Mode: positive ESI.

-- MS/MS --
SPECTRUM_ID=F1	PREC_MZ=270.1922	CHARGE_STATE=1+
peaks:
98.0601 (170) [C5H8NO+ (C7H16N4O lost)] 113.1070 (33) 138.1269 (133) [C9H16N+ (C3H8N4O2 lost)] 141.1030 (130)
166.1234 (144) 183.1490 (839) [C10H19N2O+ (C2H5N3O lost)] 184.1526 (95) 211.1445 (1000) [C11H19N2O2+ (CH5N3 lost)]
212.1486 (154) 270.1930 (127) [C12H24N5O2+ precursor]
Interpretation: Likely formula C12H23N5O2 ([M+H]+, ion C12H24N5O2+). It comes off at 44 s.
Chance of each structure for C12H23N5O2 [M+H]+: cyclo(L-Leu-Arg), CC(C)CC1NC(=O)C(CCCNC(=N)N)NC1=O, p=0.44 | CCC(C)C1NC(=O)C(CCCNC(=N)N)NC1=O (in silico), p=0.07 | something else, p=0.49

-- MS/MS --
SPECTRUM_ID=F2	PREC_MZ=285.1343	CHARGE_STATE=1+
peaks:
110.0706 (1000) [C5H8N3+ (C10H9NO2 lost)] 120.0806 (336) [C8H10N+ (C7H7N3O2 lost)] 130.0642 (67) [C9H8N+ (C6H9N3O2 lost)] 166.0621 (72)
212.1174 (574) [C13H14N3+ (C2H3NO2 lost)] 213.1194 (73) 224.1147 (72) 257.1401 (132) [C14H17N4O+ (CO lost)]
268.1075 (80) [C15H14N3O2+ (NH3 lost)] 285.1365 (330) [C15H17N4O2+ precursor]
Interpretation: The ion is C15H17N4O2+. Class: Carboxylic acids and derivatives. It comes off at 46 s.
Chance of each structure: CYCLO(-HIS-PHE), O=C1NC(Cc2cnc[nH]2)C(=O)NC1Cc1ccccc1 as [M+H]+, p=0.49 | Phe-his, NC(Cc1ccccc1)C(=O)NC(Cc1cnc[nH]1)C(=O)O as [M+H-H2O]+, p=0.14 | something else, p=0.37

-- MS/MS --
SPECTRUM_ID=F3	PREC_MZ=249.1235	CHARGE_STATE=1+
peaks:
91.0547 (753) [C7H7+ (C6H10N2O3 lost)] 103.0537 (435) [C8H7+ (C5H10N2O3 lost)] 114.0422 (168) 120.0801 (1000) [C8H10N+ (C5H7NO3 lost)]
120.1054 (142) 143.0753 (168) 146.0588 (558) [C9H8NO+ (C4H9NO2 lost)] 156.0814 (122) [C11H10N+ (C2H7NO3 lost)]
158.0970 (246) [C11H12N+ (C2H5NO3 lost)] 203.1209 (152)
Interpretation: The ion is C13H17N2O3+. Class: Carboxylic acids and derivatives. It comes off at 79 s.
Chance of each structure for C13H16N2O3 [M+H]+: 2-oxo-5-phenyl-N-propyl-1,3-oxazolidine-3-carboxamide, CCCNC(=O)N1CC(c2ccccc2)OC1=O, p=0.27 | something else, p=0.73

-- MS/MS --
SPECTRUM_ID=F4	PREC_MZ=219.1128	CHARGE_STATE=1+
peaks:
91.0539 (46) [C7H7+ (C5H8N2O2 lost)] 103.0537 (307) [C8H7+ (C4H8N2O2 lost)] 113.0358 (107) 118.0652 (45) [C8H8N+ (C4H7NO2 lost)]
120.0803 (1000) [C8H10N+ (C4H5NO2 lost)] 121.0820 (106) 128.0581 (103) 129.0686 (101)
146.0964 (156) [C10H12N+ (C2H3NO2 lost)] 147.0990 (44)
Interpretation: Likely formula C12H14N2O2 ([M+H]+, ion C12H15N2O2+). It comes off at 142 s.
Chance of each structure for C12H14N2O2 [M+H]+: Cyclo(L-Phe-Ala), CC1NC(=O)C(Cc2ccccc2)NC1=O, p=0.15 | something else, p=0.85

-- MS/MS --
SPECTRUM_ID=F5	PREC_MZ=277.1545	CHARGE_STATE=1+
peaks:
91.0540 (181) [C7H7+ (C8H14N2O3 lost)] 107.0486 (763) [C7H7O+ (C8H14N2O2 lost)] 108.0519 (85) 114.0416 (80)
119.0491 (246) [C8H7O+ (C7H14N2O2 lost)] 121.0643 (97) [C8H9O+ (C7H12N2O2 lost)] 136.0751 (1000) [C8H10NO+ (C7H11NO2 lost)] 137.0781 (92)
171.1123 (152) [C8H15N2O2+ (C7H6O lost)] 204.1386 (228) [C13H18NO+ (C2H3NO2 lost)]
Interpretation: Level 3: C15H20N2O3 | [M+H]+ | Cyclo(Tyr-Leu) or isomer | CC(C)CC1NC(=O)C(Cc2ccc(O)cc2)NC1=O. It comes off at 157 s.

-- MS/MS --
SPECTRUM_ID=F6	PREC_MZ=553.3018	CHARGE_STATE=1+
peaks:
107.0500 (83) 136.0755 (425) [C8H10NO+] 171.1120 (190) [C8H15N2O2+] 204.1380 (72) [C13H18NO+]
232.1318 (43) 249.1587 (216) [C14H21N2O2+] 250.1619 (44) 277.1543 (1000) [C15H21N2O3+]
278.1573 (146) 279.1610 (26)
Interpretation: The ion is C30H41N4O6+. It comes off at 157 s.

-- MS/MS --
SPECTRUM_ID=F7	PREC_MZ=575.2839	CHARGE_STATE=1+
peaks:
86.0983 (70) 130.0654 (39) 277.1523 (73) [C13H22N2NaO3+] 299.1372 (1000) [C15H20N2NaO3+]
300.1345 (112) 301.0719 (128) 301.1460 (85) 323.1695 (49)
341.0948 (41) 557.2642 (38)
Interpretation: The ion is C30H40N4NaO6+. Another ion of the same compound would help confirm this. It comes off at 158 s.

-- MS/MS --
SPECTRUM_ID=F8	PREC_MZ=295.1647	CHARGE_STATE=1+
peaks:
84.0696 (78) 105.0437 (81) [C6H5N2+ (C9H18O4 lost)] 107.0402 (70) 114.9274 (76)
119.0475 (154) 136.0751 (1000) [C8H10NO+ (C7H13NO3 lost)] 137.0796 (106) 150.0882 (73)
168.0810 (71) [C12H10N+ (C3H13NO4 lost)] 178.0707 (83)
Interpretation: Likely formula C15H22N2O4 ([M+H]+, ion C15H23N2O4+). Class: Carboxylic acids and derivatives. It comes off at 165 s.

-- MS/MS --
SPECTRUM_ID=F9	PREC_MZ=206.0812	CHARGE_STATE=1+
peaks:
115.0558 (204) 117.0575 (130) [C8H7N+•] 118.0653 (517) [C8H8N+ from *c1c[nH]c2ccccc12] 130.0653 (1000) [C9H8N+ indolylmethyl (quinolinium)]
131.0690 (205) 132.0815 (132) [C9H10N+ from *Cc1c[nH]c2ccccc12] 142.0643 (210) [C10H8N+ (CH2O2 + H2O lost)] 143.0706 (141)
146.0589 (153) [C9H8NO+ (C2H4O2 lost)] 170.0593 (226) [C11H8NO+ (2 H2O lost)]
Interpretation: Neutral formula C11H11NO3 ([M+H]+); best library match Indolelactic acid, SMILES O=C(O)C(O)Cc1c[nH]c2ccccc12. It comes off at 177 s.

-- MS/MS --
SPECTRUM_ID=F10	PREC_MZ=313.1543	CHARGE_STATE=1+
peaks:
107.0494 (729) [C7H7O+] 113.0337 (87) [C4H5N2O2+] 114.0420 (316) 119.0488 (162) [C8H7O+ (C10H14N2O2 lost)]
120.0806 (1000) [C8H10N+ (C10H11NO3 lost)] 136.0756 (885) [C8H10NO+ (C10H11NO2 lost)] 137.0797 (115) 146.0599 (86) [C9H8NO+ (C9H13NO2 lost)]
205.0973 (242) [C11H13N2O2+ (C7H8O lost)] 238.1225 (240) [C16H16NO+ (C2H5NO2 lost)]
Interpretation: Likely formula C18H20N2O3 ([M+H]+, ion C18H21N2O3+). It comes off at 189 s.

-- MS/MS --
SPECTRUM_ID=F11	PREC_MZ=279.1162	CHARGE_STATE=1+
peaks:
91.0543 (348) [C7H7+ (C7H12N2O2S lost)] 120.0799 (277) [C8H10N+ (C6H9NO2S lost)] 130.0650 (273) [C9H8N+ (C5H11NO2S lost)] 131.0495 (125) [C9H7O+ (C5H12N2OS lost)]
147.0906 (137) [C9H11N2+ (C5H8O2S lost)] 175.0860 (483) [C10H11N2O+ (C4H8OS lost)] 186.0912 (293) [C12H12NO+ (C2H7NOS lost)] 203.1181 (375) [C12H15N2O+ (C2H4OS lost)]
231.1127 (1000) [C13H15N2O2+ (CH4S lost)] 232.1158 (147)
Interpretation: Likely formula C14H18N2O2S ([M+H]+, ion C14H19N2O2S+). It comes off at 207 s.
Chance of each structure for C14H18N2O2S [M+H]+: 3-benzyl-6-(2-methylsulfanylethyl)piperazine-2,5-dione, CSCCC1NC(=O)C(Cc2ccccc2)NC1=O (in silico), p=0.21 | something else, p=0.79

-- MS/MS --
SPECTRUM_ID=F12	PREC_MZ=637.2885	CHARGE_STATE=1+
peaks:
166.0864 (235) [C9H12NO2+] 311.1392 (556) [C18H19N2O3+] 312.1439 (231) 313.1545 (218) [C18H21N2O3+]
337.1188 (237) [C19H17N2O4+] 339.1312 (354) [C16H21NO7+•] 452.2208 (1000) [C30H30NO3+ (C3H11N3O6 lost)] 453.2157 (301) [C29H29N2O3+ (C4H12N2O6 lost)]
478.1981 (433) 619.2774 (254) [C33H39N4O8+ (H2O lost)]
Interpretation: Likely formula C33H40N4O9 ([M+H]+, ion C33H41N4O9+). It comes off at 208 s.
Chance of each structure for C33H40N4O9 [M+H]+: CC1=C(CCC(=O)O)C(=Cc2[nH]c(CC3NC(=O)C(C(O)CO)=C3C)c(C)c2CCC(=O)O)N=C1C=C1NC(=O)C(C)=C1CCO (in silico), p=0.06 | Cc1c(C=O)[nH]c(Cc2[nH]c3c(c2C)C(=O)C(C(=O)O)C3c2[nH]c(CC3NC(=O)C(CO)C3C)c(C)c2CCC(=O)O)c1CCO (in silico), p=0.04 | something else, p=0.90

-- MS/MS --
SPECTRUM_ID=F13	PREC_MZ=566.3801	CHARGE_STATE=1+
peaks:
159.0765 (1000) [C6H11N2O3+] 199.1479 (195) [C15H19+] 319.2402 (325) 337.2533 (608)
338.2577 (223) 355.2670 (210) 495.3204 (815) [C30H43N2O4+ (H9NO3 lost)] 496.3259 (200)
513.3322 (562) [C30H45N2O5+ (2 H2O + NH3 lost)] 514.3326 (176)
Interpretation: Likely formula C30H51N3O7 ([M+H]+, ion C30H52N3O7+). It comes off at 251 s.

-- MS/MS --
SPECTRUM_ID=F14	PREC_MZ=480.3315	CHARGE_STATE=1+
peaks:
159.1162 (274) [C12H15+] 172.0978 (217) 199.1478 (219) [C15H19+] 211.1480 (232) [C16H19+]
213.1661 (226) 319.2425 (301) [C24H31+ (C3H15NO6 lost)] 337.2531 (1000) [C24H33O+ (C3H13NO5 lost)] 355.2636 (337) [C24H35O2+ (C3H11NO4 lost)]
426.2986 (583) [C27H40NO3+ (3 H2O lost)] 444.3097 (190) [C27H42NO4+ (2 H2O lost)]
Interpretation: [M+H]+ of C27H45NO6: Ala-CA, CC(NC(=O)CCC(C)C1CCC2C3C(O)CC4CC(O)CCC4(C)C3CC(O)C12C)C(=O)O, or an isomer much like it. It comes off at 269 s.
Chance of each structure for C27H45NO6 [M+H]+: Ala-CA, CC(NC(=O)CCC(C)C1CCC2C3C(O)CC4CC(O)CCC4(C)C3CC(O)C12C)C(=O)O, p=0.21 | CC(CCC(=O)NCCC(=O)O)C1CCC2C3C(O)CC4CC(O)CCC4(C)C3CC(O)C12C, p=0.09 | Cholylsarcosine, CC(CCC(=O)N(C)CC(=O)O)C1CCC2C3C(O)CC4CC(O)CCC4(C)C3CC(O)C12C, p=0.04 | something else, p=0.66

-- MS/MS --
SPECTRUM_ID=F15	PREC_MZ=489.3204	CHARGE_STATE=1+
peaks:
131.0843 (534) [C10H11+] 133.1014 (487) [C10H13+] 145.1008 (435) [C11H13+] 157.0995 (407)
159.1164 (511) [C12H15+] 161.1315 (1000) [C12H17+] 171.1162 (558) [C13H15+] 173.1346 (709)
187.1468 (583) 205.1232 (467)
Interpretation: The ion is C29H45O6+. It comes off at 272 s.
Chance of each structure for C29H44O6 [M+H]+: CC1(C)CCC2(C(=O)O)CCC3=C(CCC4C3(C)CCC3C4(C)CC(O)C(O)C3(C)C(=O)O)C2C1, p=0.15 | something else, p=0.85

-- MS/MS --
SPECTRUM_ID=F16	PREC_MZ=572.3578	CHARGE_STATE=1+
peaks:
136.0752 (446) [C8H10NO+] 165.0542 (411) [C9H9O3+] 182.0814 (1000) [C9H12NO3+] 213.1636 (68) [C16H21+]
319.2418 (114) [C24H31+] 337.2514 (289) [C24H33O+] 338.2571 (80) 355.2627 (78) [C24H35O2+]
518.3293 (176) 536.3337 (99)
Interpretation: Likely formula C33H49NO7 ([M+H]+, ion C33H50NO7+). It comes off at 279 s.

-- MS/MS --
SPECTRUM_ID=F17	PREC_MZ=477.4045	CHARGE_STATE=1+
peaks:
86.0968 (92) [C5H12N+] 135.1171 (43) [C10H15+] 168.1385 (45) [C10H18NO+] 339.2672 (70)
424.3579 (60) [C29H46NO+ (2 H2O + NH3 lost)] 441.3820 (1000) [C29H49N2O+ (2 H2O lost)] 442.3855 (321) 459.3937 (622) [C29H51N2O2+ (H2O lost)]
460.3965 (127) 477.4057 (414) [C29H53N2O3+ precursor]
Interpretation: Likely formula C29H52N2O3 ([M+H]+, ion C29H53N2O3+). It comes off at 293 s.
Chance of each structure for C29H52N2O3 [M+H]+: CC(CCC(=O)NCCCCCN)C1CCC2C3CCC4CC(O)CCC4(C)C3CC(O)C12C (in silico), p=0.11 | something else, p=0.89

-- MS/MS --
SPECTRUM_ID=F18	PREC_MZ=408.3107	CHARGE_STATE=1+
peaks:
150.1338 (72) 173.1308 (79) 187.1478 (80) [C14H19+] 213.1624 (122)
245.1524 (102) 247.1672 (97) 337.2605 (68) 355.2637 (1000) [C24H35O2+ (2 H2O + NH3 lost)]
356.2657 (187) 357.2708 (115)
Interpretation: The ion is C24H42NO4+. It comes off at 345 s.

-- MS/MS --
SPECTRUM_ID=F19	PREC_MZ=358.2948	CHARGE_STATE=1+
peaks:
91.0542 (87) [C7H7+] 95.0848 (82) [C7H11+] 119.0866 (126) 133.1024 (114)
262.2518 (1000) [C18H32N+ (C2H8O4 lost)] 263.2416 (82) 277.2122 (108) 280.2636 (455) [C18H34NO+ (C2H6O3 lost)]
281.2640 (104) 298.2767 (177)
Interpretation: The ion is C20H40NO4+. It comes off at 379 s.

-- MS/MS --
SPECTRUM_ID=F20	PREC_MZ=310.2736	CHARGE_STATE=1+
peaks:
151.1177 (46) 159.1154 (70) 172.0888 (53) 202.1262 (44)
218.8692 (109) 232.1823 (46) 238.2494 (97) 250.2523 (1000) [C17H32N+ (C2H4O2 lost)]
251.2546 (239) 308.3360 (53)
Interpretation: The ion is C19H36NO2+. It comes off at 399 s.

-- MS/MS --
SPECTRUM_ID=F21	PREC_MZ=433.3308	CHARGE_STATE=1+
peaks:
147.1179 (203) 159.1162 (107) [C12H15+] 161.1329 (128) [C12H17+] 223.0509 (94)
255.2109 (1000) [C19H27+ (C8H18O4 lost)] 256.2154 (199) 264.2628 (68) 273.2214 (757) [C19H29O+ (C8H16O3 lost)]
274.2259 (131) 415.3192 (100) [C27H43O3+ (H2O lost)]
Interpretation: Likely formula C27H44O4 ([M+H]+, ion C27H45O4+). It comes off at 418 s.

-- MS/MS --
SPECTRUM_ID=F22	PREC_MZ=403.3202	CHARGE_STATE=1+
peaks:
121.0996 (638) 133.1015 (767) [C10H13+] 135.1172 (473) [C10H15+] 147.1178 (749)
161.1323 (785) [C12H17+] 201.1624 (429) 215.1796 (743) [C16H23+ (C10H20O3 lost)] 229.1943 (438) [C17H25+ (C9H18O3 lost)]
243.2095 (508) [C18H27+ (C8H16O3 lost)] 385.3093 (1000) [C26H41O2+ (H2O lost)]
Interpretation: The ion is C26H43O3+. Class: Steroids and steroid derivatives. It comes off at 431 s.

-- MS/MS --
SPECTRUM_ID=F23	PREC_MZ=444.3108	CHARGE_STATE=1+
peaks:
119.0477 (193) 123.0436 (65) [C7H7O2+] 136.0745 (1000) [C8H10NO+] 147.0443 (63) [C9H7O2+]
161.1286 (55) 165.0538 (846) [C9H9O3+] 165.0902 (96) [C10H13O2+] 166.0578 (124)
182.0821 (244) 343.2259 (60) [C22H31O3+ (C5H11NO lost)]
Interpretation: Likely formula C27H41NO4 ([M+H]+, ion C27H42NO4+). Class: Carboxylic acids and derivatives. It comes off at 435 s.

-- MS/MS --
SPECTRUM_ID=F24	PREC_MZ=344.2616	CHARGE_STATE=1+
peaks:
95.0851 (58) [C7H11+] 116.0530 (66) [C5H10NS+] 240.2685 (1000) [C16H34N+ (C3H4O2S lost)] 241.2715 (172)
255.2134 (75) [C16H31S+ (C3H7NO2 lost)] 264.2692 (64) 298.2555 (562) [C18H36NS+ (CH2O2 lost)] 299.2609 (88)
327.2346 (72) [C19H35O2S+ (NH3 lost)] 344.2615 (399) [C19H38NO2S+ precursor]
Interpretation: Likely formula C19H37NO2S ([M+H]+, ion C19H38NO2S+). Class: Carboxylic acids and derivatives. It comes off at 437 s.
Chance of each structure for C19H37NO2S [M+H]+: CCCCCCCCCCCCCCCC1NC(C(=O)O)CS1 (in silico), p=0.21 | something else, p=0.79

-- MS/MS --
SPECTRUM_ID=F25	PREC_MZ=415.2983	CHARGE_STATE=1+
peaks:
116.0521 (119) [C5H10NS+] 130.0315 (60) [C5H8NOS+] 240.2689 (216) [C16H34N+ (C6H9NO3S lost)] 264.2662 (64)
266.2826 (106) 281.2268 (60) [C21H29+ (CH14N2O3S lost)] 298.2564 (1000) [C18H36NS+ (C4H7NO3 lost)] 299.2604 (111)
312.2888 (283) [C19H38NO2+ (C3H5NOS lost)] 415.2979 (156) [C22H43N2O3S+ precursor]
Interpretation: Likely formula C22H42N2O3S ([M+H]+, ion C22H43N2O3S+). It comes off at 475 s.
Chance of each structure for C22H42N2O3S [M+H]+: CCCCCCCCCCCCCCCC1NC(C(=O)NC(C)C(=O)O)CS1 (in silico), p=0.17 | something else, p=0.83

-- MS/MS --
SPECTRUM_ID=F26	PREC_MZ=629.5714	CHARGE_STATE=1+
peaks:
121.1006 (89) [C9H13+] 135.1172 (109) [C10H15+] 149.1326 (145) [C11H17+] 163.1473 (105) [C12H19+]
247.2418 (738) [C18H31+] 248.2449 (147) 265.2525 (752) [C18H33O+] 266.2545 (120)
297.2783 (1000) [C19H37O2+] 298.2813 (194)
Interpretation: The ion is C38H77O6+. Class: Fatty Acyls. It comes off at 480 s.

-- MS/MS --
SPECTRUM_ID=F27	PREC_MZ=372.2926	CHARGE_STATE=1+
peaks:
268.2993 (1000) [C18H38N+ (C3H4O2S lost)] 269.3017 (182) 280.2955 (58) 283.2458 (97) [C18H35S+ (C3H7NO2 lost)]
292.2973 (63) 326.2877 (482) [C20H40NS+ (CH2O2 lost)] 327.2896 (127) 328.2894 (47)
355.2642 (53) 372.2924 (443) [C21H42NO2S+ precursor]
Interpretation: Likely formula C21H41NO2S ([M+H]+, ion C21H42NO2S+). Class: Carboxylic acids and derivatives. It comes off at 489 s.
Chance of each structure for C21H41NO2S [M+H]+: CCCCCCCCCCCCCCCCCC1NC(C(=O)O)CS1 (in silico), p=0.22 | something else, p=0.78

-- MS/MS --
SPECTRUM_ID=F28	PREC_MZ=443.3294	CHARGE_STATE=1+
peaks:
116.0528 (68) [C5H10NS+] 158.0632 (161) [C7H12NOS+] 240.2673 (285) [C16H34N+] 281.2300 (87) [C18H33S+ (C6H14N2O3 lost)]
284.2404 (211) [C17H34NS+ (C7H13NO3 lost)] 294.3145 (83) [C20H40N+ (C4H7NO3S lost)] 298.2554 (1000) [C18H36NS+ (C6H11NO3 lost)] 299.2599 (187)
340.3196 (124) [C21H42NO2+ (C3H5NOS lost)] 443.3311 (203) [C24H47N2O3S+ precursor]
Interpretation: Likely formula C24H46N2O3S ([M+H]+, ion C24H47N2O3S+). It comes off at 502 s.
Chance of each structure for C24H46N2O3S [M+H]+: CCCCCCCCCCCCCCCC1NC(C(=O)NC(C(=O)O)C(C)C)CS1 (in silico), p=0.17 | CCCCCCCCC=CCCCCCCNC(CS)C(=O)NC(C(=O)O)C(C)C (in silico), p=0.06 | something else, p=0.77

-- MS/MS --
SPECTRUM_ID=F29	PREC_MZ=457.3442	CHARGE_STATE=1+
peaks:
140.1076 (58) [C8H14NO+] 172.0797 (103) [C8H14NOS+] 240.2690 (231) [C16H34N+] 264.2678 (87) [C18H34N+ (C7H15NO3S lost)]
281.2292 (85) [C18H33S+ (C7H16N2O3 lost)] 298.2563 (1000) [C18H36NS+ (C7H13NO3 lost)] 299.2586 (212) 308.3322 (61)
354.3380 (138) 457.3444 (219) [C25H49N2O3S+ precursor]
Interpretation: Likely formula C25H48N2O3S ([M+H]+, ion C25H49N2O3S+). It comes off at 512 s.

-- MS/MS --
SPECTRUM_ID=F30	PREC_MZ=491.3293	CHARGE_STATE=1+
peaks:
120.0801 (248) [C8H10N+] 166.0869 (76) [C9H12NO2+] 174.0906 (156) [C11H12NO+] 206.0657 (104)
240.2671 (200) 281.2299 (113) [C18H33S+] 298.2558 (1000) [C18H36NS+ (C10H11NO3 lost)] 299.2593 (150)
388.3249 (179) 491.3321 (171) [C28H47N2O3S+ precursor]
Interpretation: Likely formula C28H46N2O3S ([M+H]+, ion C28H47N2O3S+). Class: Carboxylic acids and derivatives. It comes off at 517 s.
Chance of each structure for C28H46N2O3S [M+H]+: CCCCCCCCCCCCCCCC1NC(C(=O)NC(Cc2ccccc2)C(=O)O)CS1 (in silico), p=0.19 | something else, p=0.81

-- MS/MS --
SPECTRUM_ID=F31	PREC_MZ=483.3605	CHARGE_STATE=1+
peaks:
132.1003 (72) 172.0788 (160) [C8H14NOS+] 266.2838 (154) [C18H36N+] 290.2846 (66) [C20H36N+ (C7H15NO3S lost)]
324.2716 (1000) [C20H38NS+ (C7H13NO3 lost)] 325.2745 (177) 334.3449 (107) 380.3514 (218) [C24H46NO2+ (C3H5NOS lost)]
437.3561 (84) [C26H49N2OS+ (CH2O2 lost)] 483.3608 (374) [C27H51N2O3S+ precursor]
Interpretation: Likely formula C27H50N2O3S ([M+H]+, ion C27H51N2O3S+). Class: Carboxylic acids and derivatives. It comes off at 518 s.

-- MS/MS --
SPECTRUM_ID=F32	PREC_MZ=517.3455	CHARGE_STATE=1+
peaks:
120.0808 (229) [C8H10N+] 206.0639 (180) [C11H12NOS+] 266.2845 (226) [C18H36N+] 278.2800 (87)
290.2854 (91) 307.2404 (110) 324.2721 (1000) [C20H38NS+ (C10H11NO3 lost)] 325.2758 (153)
414.3365 (160) [C27H44NO2+ (C3H5NOS lost)] 517.3436 (335) [C30H49N2O3S+ precursor]
Interpretation: Likely formula C30H48N2O3S ([M+H]+, ion C30H49N2O3S+). Class: Carboxylic acids and derivatives. It comes off at 520 s.
Chance of each structure for C30H48N2O3S [M+H]+: CCCCCC=CCC=CCCCCCCCCNC(CS)C(=O)NC(Cc1ccccc1)C(=O)O (in silico), p=0.16 | O=C(O)C(Cc1ccccc1)NC(=O)C1CSC2(CCCCCCCCCCCCCCCCC2)N1 (in silico), p=0.05 | something else, p=0.79

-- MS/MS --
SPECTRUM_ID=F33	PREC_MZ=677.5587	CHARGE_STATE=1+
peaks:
333.1877 (21) 518.5305 (39) 520.5379 (22) 536.5391 (1000) [C35H70NO2+ (C2H8NO4P lost)]
537.5445 (292) 538.5289 (133)
Interpretation: [M+H]+ of PE-Cer 35:0;O2, C37H77N2O6P. It comes off at 553 s.

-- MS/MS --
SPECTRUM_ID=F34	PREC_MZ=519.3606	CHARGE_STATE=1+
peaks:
120.0804 (229) [C8H10N+] 174.0948 (110) [C8H16NOS+] 206.0612 (164) 268.2978 (353)
309.2593 (114) [C20H37S+] 326.2860 (1000) [C20H40NS+ (C10H11NO3 lost)] 327.2924 (199) [C23H37N+•] 370.3452 (98) [C26H44N+ (C4H7NO3S lost)]
416.3512 (137) [C27H46NO2+ (C3H5NOS lost)] 519.3603 (178) [C30H51N2O3S+ precursor]
Interpretation: Likely formula C30H50N2O3S ([M+H]+, ion C30H51N2O3S+). It comes off at 554 s.
Chance of each structure for C30H50N2O3S [M+H]+: CCCCCCCCC=CCCCCCCCCNC(CS)C(=O)NC(Cc1ccccc1)C(=O)O (in silico), p=0.21 | something else, p=0.79

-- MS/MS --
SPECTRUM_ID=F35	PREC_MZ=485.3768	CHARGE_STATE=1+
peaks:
172.0795 (92) [C8H14NOS+] 266.2879 (60) 268.2991 (287) [C18H38N+] 280.3057 (92)
309.2673 (64) 326.2870 (1000) [C20H40NS+ (C7H13NO3 lost)] 327.2880 (240) 328.2849 (60) [C19H38NO3+ (C8H15NS lost)]
382.3644 (115) 485.3732 (258) [C27H53N2O3S+ precursor]
Interpretation: Likely formula C27H52N2O3S ([M+H]+, ion C27H53N2O3S+). It comes off at 556 s.

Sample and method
Organism or sample type: Mus musculus
Instrument: impact
Run details: extract: methanol-water (1:1); material: caecum tissue; health: healthy; method: C18 RP-UHPLC, Bruker Maxis Impact, positive ESI
Data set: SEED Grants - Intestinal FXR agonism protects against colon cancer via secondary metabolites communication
Keywords: SEED Grants, Mouse, GNPS, Metabolomics
